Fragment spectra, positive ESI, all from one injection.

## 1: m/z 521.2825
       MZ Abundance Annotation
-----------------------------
  261.145      1.00 C11H21N2O5+
  132.102      0.98 C6H14NO2+
   86.097      0.76 C5H12N+
  244.118      0.18 C11H18NO5+
  198.113      0.16 C10H16NO3+
   84.045      0.14 C4H6NO+
  130.050      0.13 C5H8NO3+
  262.148      0.06
  133.105      0.03
The ion is C22H41N4O10+. Likely class: Carboxylic acids and derivatives. It comes off at 61 s.

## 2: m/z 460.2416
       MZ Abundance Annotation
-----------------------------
   86.097      1.00 C5H12N+
   70.066      0.70  C4H8N+
   72.081      0.46 C4H10N+
  129.103      0.43 C6H13N2O+
   84.045      0.41 C4H6NO+
  240.099      0.39 C10H14N3O4+
  102.055      0.33 C4H8NO2+
   84.081      0.32 C5H10N+
  129.066      0.30 C5H9N2O2+
  155.082      0.14 C7H11N2O2+
  133.061      0.13 C4H9N2O3+
  101.071      0.12 C4H9N2O+
  147.113      0.09 C6H15N2O2+
   87.055      0.09 C3H7N2O+
  185.093      0.08
   60.045      0.08 C2H6NO+
  243.132      0.08
  201.123      0.08 C9H17N2O3+
  201.087      0.08 C8H13N2O4+
  425.139      0.07
  283.157      0.07
  365.880      0.07
Ion C19H34N5O8+, likely [M+H]+ of C19H33N5O8; structure open. It comes off at 65 s.

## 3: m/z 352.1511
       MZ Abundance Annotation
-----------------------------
  120.081      1.00 C8H10N+
  223.108      0.18 C11H15N2O3+ (C5H7NO3 lost)
   72.081      0.12 C4H10N+
   86.097      0.11 C5H12N+
   70.066      0.10  C4H8N+
   84.045      0.10 C4H6NO+
  129.102      0.09 C6H13N2O+
   84.081      0.08 C5H10N+
  143.118      0.07 C7H15N2O+
  130.050      0.06 C5H8NO3+
  121.084      0.05
  102.055      0.04
Ion C16H22N3O6+, likely [M+H]+ of C16H21N3O6; structure open. It comes off at 68 s.
Chance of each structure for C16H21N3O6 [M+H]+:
  NC(CCC(=O)NC(Cc1ccccc1)C(=O)NCC(=O)O)C(=O)O (in silico): 0.20
  Glu-Phe-Gly, NC(CCC(=O)O)C(=O)NC(Cc1ccccc1)C(=O)NCC(=O)O: 0.04
  Gly-Phe-Glu, NCC(=O)NC(Cc1ccccc1)C(=O)NC(CCC(=O)O)C(=O)O: 0.03
  something else: 0.73

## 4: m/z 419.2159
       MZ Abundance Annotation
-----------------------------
   86.097      1.00 C5H12N+
   70.066      0.55  C4H8N+
  102.055      0.53 C4H8NO2+
   74.060      0.43 C3H8NO+
  141.066      0.37 C6H9N2O2+
   72.081      0.34 C4H10N+
  243.135      0.33 C11H19N2O4+ (C6H12N2O4 lost)
  132.102      0.30 C6H14NO2+
   84.045      0.27 C4H6NO+
  197.129      0.25 C10H17N2O2+
  159.077      0.24 C6H11N2O3+
   84.081      0.14 C5H10N+
  129.102      0.13 C6H13N2O+
   60.045      0.12 C2H6NO+
  113.071      0.10 C5H9N2O+
  217.083      0.09
  131.081      0.08 C5H11N2O2+
  233.151      0.08 C10H21N2O4+ (C7H10N2O4 lost)
  219.134      0.08 C9H19N2O4+
  240.097      0.08
  201.125      0.08
  130.050      0.07 C5H8NO3+
Ion C17H31N4O8+, likely [M+H]+ of C17H30N4O8; structure open. It comes off at 70 s.

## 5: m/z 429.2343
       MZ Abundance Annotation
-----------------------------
   70.065      1.00  C4H8N+
  187.108      0.79 C8H15N2O3+
   86.096      0.58 C5H12N+
  129.102      0.24 C6H13N2O+
   84.081      0.22 C5H10N+
  215.139      0.10 C10H19N2O3+
  102.055      0.08 C4H8NO2+
   84.045      0.08 C4H6NO+
   72.081      0.08 C4H10N+
  116.071      0.06 C5H10NO2+
  147.113      0.06 C6H15N2O2+
  203.140      0.05 C9H19N2O3+
   60.045      0.05 C2H6NO+
  203.077      0.05 C6H11N4O4+
  101.071      0.05 C4H9N2O+
  296.156      0.04
  233.006      0.04
Ion C19H33N4O7+, likely [M+H]+ of C19H32N4O7; structure open. It comes off at 72 s.

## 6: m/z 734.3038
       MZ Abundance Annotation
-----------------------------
  129.102      1.00 C6H13N2O+
   84.081      0.32 C5H10N+
   70.065      0.27  C4H8N+
  226.118      0.26 C10H16N3O3+
  244.128      0.09
  213.087      0.06 C9H13N2O4+
  209.092      0.06 C10H13N2O3+
  355.162      0.04
  187.071      0.03
  185.092      0.03
The ion is C29H48N7O13S+. Likely class: Polypeptides. It comes off at 74 s.

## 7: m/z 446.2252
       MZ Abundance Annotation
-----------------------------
  244.093      1.00 C9H14N3O5+
  133.061      0.96 C4H9N2O3+
   70.065      0.54  C4H8N+
  132.102      0.46 C6H14NO2+
   72.081      0.45 C4H10N+
   86.096      0.40 C5H12N+
   88.039      0.39 C3H6NO2+
  227.066      0.28 C9H11N2O5+
  315.130      0.26 C12H19N4O6+ (C6H13NO2 lost)
  203.139      0.24 C9H19N2O3+
   84.045      0.21 C4H6NO+
  129.066      0.15 C5H9N2O2+
  226.082      0.15 C9H12N3O4+
  143.118      0.14 C7H15N2O+
  102.055      0.14 C4H8NO2+
  129.103      0.13 C6H13N2O+
  187.071      0.11 C7H11N2O4+
  209.056      0.11 C9H9N2O4+
  115.050      0.11 C4H7N2O2+
  243.134      0.11 C11H19N2O4+
   84.081      0.10 C5H10N+
  270.108      0.09 C11H16N3O5+ (C7H16N2O3 lost)
Ion C18H32N5O8+, likely [M+H]+ of C18H31N5O8; structure open. It comes off at 77 s.
Chance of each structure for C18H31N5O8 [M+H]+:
  CC(C)CC(NC(=O)C(C)NC(=O)C(CCC(N)=O)NC(=O)C(N)CC(=O)O)C(=O)O (in silico): 0.11
  CCC(C)C(NC(=O)C(C)NC(=O)C(CCC(N)=O)NC(=O)C(N)CC(=O)O)C(=O)O (in silico): 0.04
  something else: 0.85

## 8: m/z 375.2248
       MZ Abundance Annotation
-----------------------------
   72.081      1.00 C4H10N+
   86.097      0.69 C5H12N+
  205.119      0.68 C8H17N2O4+ (C8H14N2O2 lost)
  143.118      0.59 C7H15N2O+
   70.066      0.38  C4H8N+
  159.113      0.34 C7H15N2O2+
  173.128      0.32 C8H17N2O2+
  171.113      0.26 C8H15N2O2+
   84.081      0.26 C5H10N+
  118.086      0.26 C5H12NO2+
  129.102      0.25 C6H13N2O+
  175.108      0.22 C7H15N2O3+
   60.045      0.17 C2H6NO+
   84.045      0.15 C4H6NO+
  201.123      0.14 C9H17N2O3+ (C7H14N2O3 lost)
  187.108      0.13 C8H15N2O3+ (C8H16N2O3 lost)
   87.055      0.07 C3H7N2O+
  136.075      0.06 C8H10NO+
  258.146      0.05
  110.071      0.05 C5H8N3+
  341.140      0.05
  219.135      0.04 C9H19N2O4+ (C7H12N2O2 lost)
Ion C16H31N4O6+, likely [M+H]+ of C16H30N4O6; structure open. Likely class: Polypeptides. It comes off at 79 s.

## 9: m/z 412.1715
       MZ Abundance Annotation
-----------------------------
  182.081      1.00 C9H12NO3+
   60.045      0.70 C2H6NO+
  136.076      0.60 C8H10NO+
  269.113      0.58 C12H17N2O5+ (C6H9NO3 lost)
  165.055      0.33 C9H9O3+
  334.139      0.32 C16H20N3O5+ (C2H6O3 lost)
  376.151      0.30 C18H22N3O6+ (2 H2O lost)
  223.108      0.29 C11H15N2O3+ (C7H11NO5 lost)
  169.061      0.28 C7H9N2O3+
   74.060      0.24 C3H8NO+
  213.087      0.22 C9H13N2O4+ (C9H13NO4 lost)
   70.065      0.20  C4H8N+
   72.081      0.14 C4H10N+
   86.097      0.14 C5H12N+
  126.055      0.14 C6H8NO2+
   84.081      0.12 C5H10N+
  251.103      0.10 C12H15N2O4+ (C6H11NO4 lost)
  350.135      0.08 C16H20N3O6+ (C2H6O2 lost)
  188.071      0.05 C11H10NO2+
  116.071      0.05 C5H10NO2+
  144.066      0.05 C6H10NO3+
  129.103      0.05 C6H13N2O+
Ion C18H26N3O8+, likely [M+H]+ of C18H25N3O8; structure open. Likely class: Polypeptides. It comes off at 80 s.

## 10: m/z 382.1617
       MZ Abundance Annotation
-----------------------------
  189.087      1.00 C7H13N2O4+ (C10H11NO3 lost)
  217.082      0.61 C8H13N2O5+ (C9H11NO2 lost)
  120.081      0.58 C8H10N+
   72.081      0.45 C4H10N+
  166.086      0.43 C9H12NO2+
  126.055      0.41 C6H8NO2+
   84.081      0.40 C5H10N+
   70.066      0.35  C4H8N+
  171.077      0.35 C7H11N2O3+
  154.050      0.31 C7H8NO3+
   84.045      0.29 C4H6NO+
  173.128      0.25 C8H17N2O2+
   60.045      0.25 C2H6NO+
   74.060      0.23 C3H8NO+
  129.102      0.23 C6H13N2O+
   86.097      0.21 C5H12N+
  144.066      0.20 C6H10NO3+
  201.124      0.18 C9H17N2O3+ (C8H7NO4 lost)
  128.107      0.15 C7H14NO+
  102.055      0.09 C4H8NO2+
   87.055      0.08 C3H7N2O+
  182.081      0.08 C9H12NO3+
Ion C17H24N3O7+, likely [M+H]+ of C17H23N3O7; structure open. It comes off at 80 s.
Chance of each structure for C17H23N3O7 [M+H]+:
  Asp-Thr-Phe, CC(O)C(NC(=O)C(N)CC(=O)O)C(=O)NC(Cc1ccccc1)C(=O)O: 0.09
  Ser-Glu-Phe, NC(CO)C(=O)NC(CCC(=O)O)C(=O)NC(Cc1ccccc1)C(=O)O: 0.07
  Glu-Ser-Phe, NC(CCC(=O)O)C(=O)NC(CO)C(=O)NC(Cc1ccccc1)C(=O)O: 0.04
  something else: 0.80

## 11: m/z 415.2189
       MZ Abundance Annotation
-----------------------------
   70.065      1.00  C4H8N+
  155.082      0.25 C7H11N2O2+
   86.096      0.24 C5H12N+
  284.124      0.16 C12H18N3O5+ (C6H13NO2 lost)
  415.219      0.13 precursor
  129.103      0.12 C6H13N2O+
  197.129      0.10 C10H17N2O2+
   84.081      0.09 C5H10N+
   72.081      0.09 C4H10N+
  127.087      0.09 C6H11N2O+
  243.134      0.09 C11H19N2O4+ (C7H12N2O3 lost)
  102.055      0.07 C4H8NO2+
  110.072      0.06 C5H8N3+
  169.134      0.06 C9H17N2O+
  187.071      0.04
  159.076      0.04
  229.155      0.04
   84.044      0.03
  132.102      0.03
Ion C18H31N4O7+, likely [M+H]+ of C18H30N4O7; structure open. It comes off at 82 s.
Chance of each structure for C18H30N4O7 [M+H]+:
  CCC(C)C(NC(=O)C(CCC(=O)O)NC(=O)CNC(=O)C1CCCN1)C(=O)O (in silico): 0.10
  CC(C)CC(NC(=O)C(CCC(=O)O)NC(=O)CNC(=O)C1CCCN1)C(=O)O (in silico): 0.09
  something else: 0.81

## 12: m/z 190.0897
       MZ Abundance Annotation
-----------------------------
  101.042      1.00 C5H9S+ (C3H7NO2 lost)
  173.063      0.43 C8H13O2S+ (NH3 lost)
   86.097      0.36 C5H12N+ (C3H4O2S lost)
   69.070      0.33 C5H9+ (C3H7NO2S lost)
  190.090      0.23 precursor
   58.996      0.23 C2H3S+ (C6H13NO2 lost)
  167.977      0.14
  144.084      0.10 C7H14NS+ (CH2O2 lost)
  139.982      0.09
   67.055      0.08 C5H7+ (C3H9NO2S lost)
  105.001      0.08 C3H5O2S+ (C5H11N lost)
   86.990      0.07 C3H3OS+ (C5H13NO lost)
  116.966      0.06
   76.022      0.05 C2H6NS+ (C6H10O2 lost)
  105.963      0.05
   70.065      0.05 C4H8N+ (C4H8O2S lost)
  146.060      0.04
   84.081      0.04 C5H10N+ (C3H6O2S lost)
  122.027      0.04 C3H8NO2S+ (C5H8 lost)
  121.966      0.04
   74.006      0.03
  120.011      0.03
Ion C8H16NO2S+, likely [M+H]+ of C8H15NO2S; structure open. Likely class: Carboxylic acids and derivatives. It comes off at 86 s.
Chance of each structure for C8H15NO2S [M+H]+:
  2-(2-methylpropyl)-1,3-thiazolidine-4-carboxylic acid, CC(C)CC1NC(C(=O)O)CS1: 0.10
  2-butan-2-yl-1,3-thiazolidine-4-carboxylic acid, CCC(C)C1NC(C(=O)O)CS1: 0.10
  2-butyl-1,3-thiazolidine-4-carboxylic acid, CCCCC1NC(C(=O)O)CS1: 0.07
  2-(tert-butyl)-1,3-thiazolane-4-carboxylic acid, CC(C)(C)C1NC(C(=O)O)CS1: 0.04
  2,2-diethyl-1,3-thiazolidine-4-carboxylic acid, CCC1(CC)NC(C(=O)O)CS1: 0.03
  something else: 0.66

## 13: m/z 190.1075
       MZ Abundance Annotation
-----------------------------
  144.102      1.00 C7H14NO2+ (CH2O2 lost)
   72.081      0.89 C4H10N+ (C4H6O4 lost)
  101.042      0.18
  173.063      0.08
  118.086      0.08 C5H12NO2+ (C3H4O2 lost)
   69.070      0.07 C5H9+ (C3H7NO4 lost)
   86.097      0.07 C5H12N+ (C3H4O4 lost)
   58.996      0.04
  167.977      0.04
  145.105      0.03
The ion is C8H16NO4+. Likely class: Carboxylic acids and derivatives. It comes off at 92 s.

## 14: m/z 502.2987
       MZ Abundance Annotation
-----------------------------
  502.299      1.00 precursor
   86.096      0.53 C5H12N+
   70.065      0.44  C4H8N+
  175.119      0.44 C6H15N4O2+
   74.060      0.32 C3H8NO+
  215.103      0.16
   84.081      0.16 C5H10N+
  158.093      0.15 C6H12N3O2+
  187.144      0.09 C9H19N2O2+
  116.070      0.09 C5H10NO2+
  271.176      0.07
   72.081      0.06 C4H10N+
  129.103      0.06 C6H13N2O+
  197.093      0.05 C9H13N2O3+
  156.113      0.05 C7H14N3O+
   84.044      0.05 C4H6NO+
  331.032      0.05
   78.109      0.04
  203.131      0.04
  250.743      0.04
  136.062      0.04 C5H6N5+
  180.941      0.04
Ion C21H40N7O7+, likely [M+H]+ of C21H39N7O7; structure open. It comes off at 93 s.

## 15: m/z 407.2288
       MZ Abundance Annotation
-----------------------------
  120.081      1.00 C8H10N+
  407.230      0.41 precursor
  147.113      0.37 C6H15N2O2+
  129.102      0.36 C6H13N2O+
   84.081      0.30 C5H10N+
  130.086      0.29 C6H12NO2+
   70.065      0.24  C4H8N+
  294.181      0.15 C15H24N3O3+ (C5H7NO2 lost)
   86.097      0.12 C5H12N+
  136.076      0.05 C8H10NO+
  110.071      0.04
  116.070      0.03
  102.055      0.03
Ion C20H31N4O5+, likely [M+H]+ of C20H30N4O5; structure open. Likely class: Polypeptides. It comes off at 93 s.
Chance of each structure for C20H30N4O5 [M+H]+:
  CC(=O)NC(C)C(=O)NC(Cc1ccccc1)C(=O)NC(CCCCN)C(=O)O (in silico): 0.22
  something else: 0.78

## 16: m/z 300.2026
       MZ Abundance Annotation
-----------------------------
   89.060      1.00 C4H9O2+
   70.065      0.53
  133.086      0.48 C6H13O3+ (C6H17NO4 lost)
  283.175      0.39 C12H27O7+ (NH3 lost)
   86.097      0.20
   84.081      0.18
  177.113      0.14
  129.102      0.11
  141.102      0.10
   72.081      0.08
   84.045      0.08
  169.098      0.07
  116.071      0.04
  229.156      0.04
The ion is C12H30NO7+. It comes off at 101 s.

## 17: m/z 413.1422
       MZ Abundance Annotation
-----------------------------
  136.062      1.00 C5H6N5+
  162.041      0.81 C6H4N5O+
  281.099      0.63 C10H13N6O4+ (C5H8O4 lost)
   70.065      0.22
  120.066      0.16 C4H10NO3+
   72.081      0.08
   86.097      0.07
  181.098      0.06
  116.071      0.06
  129.102      0.05
  110.071      0.04
  199.108      0.04
  282.102      0.04
   74.060      0.04 C3H8NO+
   84.081      0.04
  102.055      0.03 C4H8NO2+
C15H20N6O8, [M+H]+: N6-Threonylcarbamoyladenosine or an isomer (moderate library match). CC(O)C(NC(=O)Nc1ncnc2c1ncn2C1OC(CO)C(O)C1O)C(=O)O. It comes off at 116 s.

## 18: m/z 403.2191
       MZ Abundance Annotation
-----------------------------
   72.081      1.00 C4H10N+
   70.065      0.65  C4H8N+
  129.102      0.54 C6H13N2O+
   86.097      0.36 C5H12N+
   84.081      0.30 C5H10N+
  229.117      0.20
   84.045      0.17 C4H6NO+
  157.098      0.15 C7H13N2O2+
  211.108      0.15 C10H15N2O3+ (C7H16N2O4 lost)
   74.061      0.14 C3H8NO+
  116.071      0.12 C5H10NO2+
  183.113      0.11 C9H15N2O2+
  102.055      0.10 C4H8NO2+
  125.072      0.09 C6H9N2O+
  175.108      0.08 C7H15N2O3+
  110.071      0.05 C5H8N3+
   60.045      0.05 C2H6NO+
  185.092      0.05 C8H13N2O3+
  159.092      0.05 C10H11N2+
   56.050      0.04  C3H6N+
  147.113      0.04
  104.053      0.03
Ion C17H31N4O7+, likely [M+H]+ of C17H30N4O7; structure open. It comes off at 117 s.

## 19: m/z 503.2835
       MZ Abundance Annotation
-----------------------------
   72.081      1.00 C4H10N+
  182.093      0.45 C8H12N3O2+
  200.103      0.43 C8H14N3O3+
  205.119      0.38 C8H17N2O4+
  299.171      0.35
  155.082      0.31 C7H11N2O2+
  154.098      0.31 C7H12N3O+
  172.108      0.27 C7H14N3O2+
  187.108      0.20 C8H15N2O3+
  159.113      0.17 C7H15N2O2+
   70.065      0.16  C4H8N+
  282.144      0.15 C13H20N3O4+
  485.272      0.14 C21H37N6O7+ (H2O lost)
  118.086      0.12 C5H12NO2+
  281.161      0.11
  183.077      0.11 C8H11N2O3+
  236.140      0.10 C12H18N3O2+
   86.096      0.09 C5H12N+
   84.044      0.08 C4H6NO+
   84.081      0.08 C5H10N+
   60.045      0.08 C2H6NO+
  369.176      0.08 C16H25N4O6+ (C5H14N2O2 lost)
Ion C21H39N6O8+, likely [M+H]+ of C21H38N6O8; structure open. Likely class: Carboxylic acids and derivatives. It comes off at 119 s.
Chance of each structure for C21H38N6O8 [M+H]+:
  CC(NC(=O)C(N)CCC(N)=O)C(=O)NC(C(=O)NC(CO)C(=O)NC(C(=O)O)C(C)C)C(C)C (in silico): 0.22
  something else: 0.78

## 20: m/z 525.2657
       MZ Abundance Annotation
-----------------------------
  525.266      1.00 precursor
   70.065      0.54  C4H8N+
  426.198      0.52
  293.157      0.23 C9H21N6O5+
  408.185      0.19 C16H27N5NaO6+ (C5H11NO2 lost)
  129.102      0.18 C6H13N2O+
   72.081      0.16 C4H10N+
  339.165      0.15 C13H24N4NaO5+ (C8H14N2O3 lost)
   86.097      0.15 C5H12N+
   84.081      0.14 C5H10N+
   84.045      0.13 C4H6NO+
  136.076      0.06 C8H10NO+
  240.095      0.06
  321.153      0.05
  102.055      0.05 C4H8NO2+
  110.071      0.05 C5H8N3+
  222.085      0.04 C8H13N3NaO3+
  177.086      0.04
  507.260      0.04
   74.060      0.04 C3H8NO+
  196.038      0.04
   88.040      0.03 C3H6NO2+
Ion C21H38N6NaO8+, likely [M+Na]+ of C21H38N6O8; structure open. It comes off at 121 s.
Chance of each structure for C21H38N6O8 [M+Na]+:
  CC(NC(=O)C(N)CCC(N)=O)C(=O)NC(C(=O)NC(CO)C(=O)NC(C(=O)O)C(C)C)C(C)C (in silico): 0.20
  something else: 0.80

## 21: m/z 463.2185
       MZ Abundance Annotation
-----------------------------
   70.065      1.00  C4H8N+
  120.081      0.24 C8H10N+
  169.097      0.24 C8H13N2O2+
  316.150      0.22 C13H22N3O6+ (C9H9NO lost)
  141.103      0.19 C7H13N2O+
  217.134      0.17 C13H17N2O+
  463.218      0.17 precursor
   86.097      0.14 C5H12N+
  245.129      0.13 C14H17N2O2+
  129.102      0.10 C6H13N2O+
  219.098      0.10 C8H15N2O5+
   84.081      0.10 C5H10N+
  148.061      0.07 C5H10NO4+
   72.081      0.07 C4H10N+
   84.044      0.07 C4H6NO+
  159.092      0.06 C10H11N2+
  102.055      0.05 C4H8NO2+
   74.060      0.04
  110.071      0.04
  101.071      0.03
Ion C22H31N4O7+, likely [M+H]+ of C22H30N4O7; structure open. It comes off at 125 s.
Chance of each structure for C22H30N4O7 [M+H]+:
  CC(NC(=O)C1CCCN1C(=O)C(N)Cc1ccccc1)C(=O)NC(CCC(=O)O)C(=O)O (in silico): 0.22
  something else: 0.78

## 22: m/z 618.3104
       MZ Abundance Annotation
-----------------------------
  244.093      1.00 C9H14N3O5+
  315.130      0.80
  133.061      0.40 C4H9N2O3+
   70.065      0.17  C4H8N+
  227.067      0.17 C9H11N2O5+
   72.081      0.16 C4H10N+
  414.200      0.16
  205.118      0.11 C8H17N2O4+
   88.039      0.10 C3H6NO2+
   86.097      0.10 C5H12N+
  187.108      0.10 C8H15N2O3+
  226.083      0.09
  129.103      0.07 C6H13N2O+
  216.099      0.06
  386.204      0.06
   84.045      0.06 C4H6NO+
  143.118      0.06 C7H15N2O+
  316.133      0.05
  298.103      0.05 C12H16N3O6+
  171.113      0.05 C8H15N2O2+
  245.096      0.05
  129.066      0.05 C5H9N2O2+
Ion C25H44N7O11+, likely [M+H]+ of C25H43N7O11; structure open. It comes off at 127 s.
Chance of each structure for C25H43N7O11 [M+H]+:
  CC(NC(=O)C(CCC(N)=O)NC(=O)C(N)CC(=O)O)C(=O)NC(C(=O)NC(CO)C(=O)NC(C(=O)O)C(C)C)C(C)C (in silico): 0.15
  something else: 0.85

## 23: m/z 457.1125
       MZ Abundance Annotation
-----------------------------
  439.102      1.00 C17H20N4O8P+ (H2O lost)
   70.065      0.79  C4H8N+
  243.088      0.74 C12H11N4O2+
  359.136      0.68 C17H19N4O5+ (H3PO4 lost)
  457.112      0.32 precursor
   86.097      0.30
  129.102      0.29
   81.034      0.28  C5H5O+
   84.081      0.26 C5H10N+
  117.055      0.21 C5H9O3+
  396.097      0.20 C16H19N3O7P+ (CH3NO2 lost)
   99.044      0.20 C5H7O2+
  341.125      0.20 C15H22N2O5P+ (C2N2O4 lost)
  215.139      0.16
   72.081      0.16 C4H10N+
  414.106      0.15 C16H21N3O8P+ (HNCO lost)
   98.984      0.14  H4O4P+
   84.045      0.13
  421.094      0.12
  440.108      0.11
   69.034      0.11  C4H5O+
  110.071      0.10
Formula C17H21N4O9P, ion [M+H]+. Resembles flavin mononucleotide (Cc1cc2nc3c(=O)[nH]c(=O)nc-3n(CC(O)C(O)C(O)COP(=O)(O)O)c2cc1C) but not peak for peak; possibly an isomer. It comes off at 132 s.

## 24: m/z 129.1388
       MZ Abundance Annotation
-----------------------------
  112.112      1.00 C7H14N+ (NH3 lost)
   84.081      0.74 C5H10N+ (C2H7N lost)
  129.139      0.58 precursor
   84.045      0.53
   82.065      0.34
   97.008      0.32
   88.953      0.31
   72.081      0.31 C4H10N+ (C3H7N lost)
   86.007      0.20
  120.024      0.12
   58.066      0.09 C3H8N+ (C4H9N lost)
   86.097      0.08 C5H12N+ (C2H5N lost)
  111.968      0.08
  106.963      0.07
   83.069      0.07
  100.076      0.07
  124.974      0.05
   55.055      0.05 C4H7+ (C3H10N2 lost)
   83.049      0.04
   70.066      0.04 C4H8N+ (C3H9N lost)
  113.116      0.04
   74.097      0.04
The ion is C7H17N2+. May be an in-source fragment. It comes off at 133 s.

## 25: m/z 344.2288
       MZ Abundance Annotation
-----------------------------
   89.060      1.00 C4H9O2+
  133.086      0.66 C6H13O3+
   70.066      0.29
  327.202      0.28 C14H31O8+ (NH3 lost)
   86.097      0.26
   84.081      0.23
  129.102      0.20
   72.081      0.20
  177.112      0.16 C8H17O4+ (C6H17NO4 lost)
   84.045      0.09
  116.071      0.05
  102.055      0.05
  110.072      0.04
  147.113      0.04
   74.060      0.04
   87.044      0.04
  130.086      0.03
   60.045      0.03
  120.081      0.03
  239.150      0.03
The ion is C14H34NO8+. Likely class: Organooxygen compounds. It comes off at 136 s.
